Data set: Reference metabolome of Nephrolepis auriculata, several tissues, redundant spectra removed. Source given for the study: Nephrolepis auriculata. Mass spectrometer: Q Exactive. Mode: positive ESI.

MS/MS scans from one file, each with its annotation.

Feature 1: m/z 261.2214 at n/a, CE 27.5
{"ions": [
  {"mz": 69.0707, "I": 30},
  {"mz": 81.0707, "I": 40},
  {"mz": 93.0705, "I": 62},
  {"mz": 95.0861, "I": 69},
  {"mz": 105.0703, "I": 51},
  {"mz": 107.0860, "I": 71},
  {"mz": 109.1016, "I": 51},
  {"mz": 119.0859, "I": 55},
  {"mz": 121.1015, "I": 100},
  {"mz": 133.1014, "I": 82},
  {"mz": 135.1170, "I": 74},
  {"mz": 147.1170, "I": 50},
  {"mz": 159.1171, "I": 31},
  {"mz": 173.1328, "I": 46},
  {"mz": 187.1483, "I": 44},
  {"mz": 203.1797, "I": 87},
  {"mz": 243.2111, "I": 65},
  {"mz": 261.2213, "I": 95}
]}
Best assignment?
Composition C18H29O+; not identified further. Estimated probability 1.00.
Peak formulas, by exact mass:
  261.2213 precursor
  243.2111 C18H27+
  203.1797 C15H23+
  187.1483 C14H19+
  173.1328 C13H17+
  159.1171 C12H15+
  147.1170 C11H15+
  135.1170 C10H15+
  133.1014 C10H13+
  121.1015 C9H13+
  119.0859 C9H11+
  109.1016 C8H13+
  107.0860 C8H11+
  105.0703 C8H9+
  95.0861 C7H11+
  93.0705 C7H9+
  81.0707 C6H9+
  69.0707 C5H9+

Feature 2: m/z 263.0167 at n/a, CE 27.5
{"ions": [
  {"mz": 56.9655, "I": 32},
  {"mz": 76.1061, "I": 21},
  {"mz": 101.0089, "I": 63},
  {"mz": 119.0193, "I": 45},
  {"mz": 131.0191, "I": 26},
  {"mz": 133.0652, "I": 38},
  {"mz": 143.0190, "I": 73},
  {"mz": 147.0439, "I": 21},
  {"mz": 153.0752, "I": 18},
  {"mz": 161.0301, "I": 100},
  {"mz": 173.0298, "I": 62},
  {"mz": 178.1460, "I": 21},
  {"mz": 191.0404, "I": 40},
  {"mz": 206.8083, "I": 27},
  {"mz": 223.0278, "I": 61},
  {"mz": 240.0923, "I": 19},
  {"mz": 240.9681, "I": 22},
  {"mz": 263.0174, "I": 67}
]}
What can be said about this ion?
Unknown.

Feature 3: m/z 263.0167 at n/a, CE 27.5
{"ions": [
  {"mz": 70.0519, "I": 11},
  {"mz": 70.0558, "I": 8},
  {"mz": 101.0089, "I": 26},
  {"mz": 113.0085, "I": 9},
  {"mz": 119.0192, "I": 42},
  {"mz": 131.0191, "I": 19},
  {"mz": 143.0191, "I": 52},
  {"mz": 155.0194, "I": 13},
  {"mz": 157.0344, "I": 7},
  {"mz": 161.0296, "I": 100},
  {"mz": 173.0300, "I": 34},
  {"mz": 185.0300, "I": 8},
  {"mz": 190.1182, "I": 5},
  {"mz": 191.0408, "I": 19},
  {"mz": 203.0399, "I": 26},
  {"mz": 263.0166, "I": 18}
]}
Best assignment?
Unassigned.

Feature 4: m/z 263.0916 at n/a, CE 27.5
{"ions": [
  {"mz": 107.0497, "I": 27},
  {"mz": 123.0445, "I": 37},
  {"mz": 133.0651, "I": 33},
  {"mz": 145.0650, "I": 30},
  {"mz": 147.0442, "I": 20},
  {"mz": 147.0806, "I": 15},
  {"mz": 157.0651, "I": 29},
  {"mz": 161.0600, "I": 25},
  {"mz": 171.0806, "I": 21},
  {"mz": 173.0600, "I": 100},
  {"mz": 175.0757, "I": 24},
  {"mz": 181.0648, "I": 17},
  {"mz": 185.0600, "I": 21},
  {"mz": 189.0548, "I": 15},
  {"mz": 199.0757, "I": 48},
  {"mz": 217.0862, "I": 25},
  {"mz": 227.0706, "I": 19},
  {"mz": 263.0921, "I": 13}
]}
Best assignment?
Composition C14H15O5+; not identified further. Estimated probability 1.00.
Peak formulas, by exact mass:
  263.0921 precursor
  227.0706 C14H11O3+
  217.0862 C13H13O3+
  199.0757 C13H11O2+
  189.0548 C11H9O3+
  185.0600 C12H9O2+
  181.0648 C13H9O+
  175.0757 C11H11O2+
  173.0600 C11H9O2+
  171.0806 C12H11O+
  161.0600 C10H9O2+
  157.0651 C11H9O+
  147.0806 C10H11O+
  147.0442 C9H7O2+
  145.0650 C10H9O+
  133.0651 C9H9O+
  123.0445 C7H7O2+
  107.0497 C7H7O+

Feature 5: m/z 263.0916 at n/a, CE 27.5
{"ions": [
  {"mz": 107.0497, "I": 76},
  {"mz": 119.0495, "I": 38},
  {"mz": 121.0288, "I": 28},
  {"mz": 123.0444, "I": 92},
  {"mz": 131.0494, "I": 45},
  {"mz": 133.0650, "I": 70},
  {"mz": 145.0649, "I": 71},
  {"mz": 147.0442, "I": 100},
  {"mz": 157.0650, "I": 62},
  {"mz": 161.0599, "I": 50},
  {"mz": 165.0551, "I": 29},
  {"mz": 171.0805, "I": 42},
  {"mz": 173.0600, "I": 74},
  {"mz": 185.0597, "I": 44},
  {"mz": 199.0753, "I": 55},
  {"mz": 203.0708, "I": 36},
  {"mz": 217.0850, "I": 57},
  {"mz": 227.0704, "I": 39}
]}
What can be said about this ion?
Composition C14H15O5+; not identified further. Estimated probability 1.00.
Peak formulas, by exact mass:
  227.0704 C14H11O3+
  203.0708 C12H11O3+
  199.0753 C13H11O2+
  185.0597 C12H9O2+
  173.0600 C11H9O2+
  171.0805 C12H11O+
  165.0551 C9H9O3+
  161.0599 C10H9O2+
  157.0650 C11H9O+
  147.0442 C9H7O2+
  145.0649 C10H9O+
  133.0650 C9H9O+
  131.0494 C9H7O+
  123.0444 C7H7O2+
  121.0288 C7H5O2+
  119.0495 C8H7O+
  107.0497 C7H7O+
